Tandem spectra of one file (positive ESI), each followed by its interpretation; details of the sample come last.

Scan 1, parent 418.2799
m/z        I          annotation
70.065     125
95.086     200        C7H11+
109.065    118        C7H9O+
109.101    769        C8H13+
113.071    147
119.086    481        C9H11+
121.101    139        C9H13+
123.081    160        C8H11O+
133.101    178        C10H13+
135.117    999        C10H15+
137.097    187        C9H13O+
175.148    554        C13H19+
176.152    140
180.102    330        C10H14NO2+
193.159    867        C13H21O+
211.170    902        C13H23O2+
212.173    124
251.091    181
Annotation: Ion formula C21H40NO7+; adduct and structure open. Elutes at 180 s.

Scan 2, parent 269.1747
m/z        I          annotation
81.070     84         C6H9+ loss of C9H16O4
93.070     87         C7H9+ loss of C8H16O4
95.086     108        C7H11+ loss of C8H14O4
107.086    70         C8H11+ loss of C7H14O4
109.101    88         C8H13+ loss of C7H12O4
119.086    57         C9H11+ loss of C6H14O4
133.102    99         C10H13+ loss of C5H12O4
135.081    143        C9H11O+ loss of C6H14O3
145.101    54         C11H13+ loss of C4H12O4
173.133    64
175.112    63         C12H15O+ loss of C3H10O3
179.107    212        C11H15O2+ loss of C4H10O2
193.123    68
197.118    200        C11H17O3+ loss of C4H8O
205.159    75         C14H21O+ loss of CH2O2 + H2O
233.154    121        C15H21O2+ loss of 2 H2O
251.164    81         C15H23O3+ loss of H2O
269.175    999        C15H25O4+ precursor
Annotation: Level 3: related to the [M+H]+ ion of Walleminone, C=C1CC(O)C(O)C(C)C(=O)CC2C1CC2(C)C, with +O (+15.9949 Da). Ion C15H25O4+, neutral C15H24O4. The link is tentative. Elutes at 155 s.

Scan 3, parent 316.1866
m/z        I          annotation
70.065     182        C4H8N+
81.034     85         C5H5O+
84.044     119        C4H6NO+
84.081     159        C5H10N+
86.096     117        C5H12N+
95.049     79         C6H7O+
99.044     184        C5H7O2+
114.055    92         C5H8NO2+
141.066    210        C6H9N2O2+ loss of C8H17NO3
158.045    197        C6H8NO4+ loss of C8H18N2O
158.117    197        C8H16NO2+ loss of C6H10N2O3
186.040    120        C7H8NO5+ loss of C7H18N2
204.050    112
265.143    224        C13H19N3O3+•
280.166    90         C14H22N3O3+ loss of 2 H2O
283.154    103        C13H21N3O4+•
298.176    401        C14H24N3O4+ loss of H2O
316.187    999        C14H26N3O5+ precursor
Annotation: Formula C14H25N3O5 ([M+H]+), rings plus double bonds: 4. No structure assigned. Elutes at 141 s.
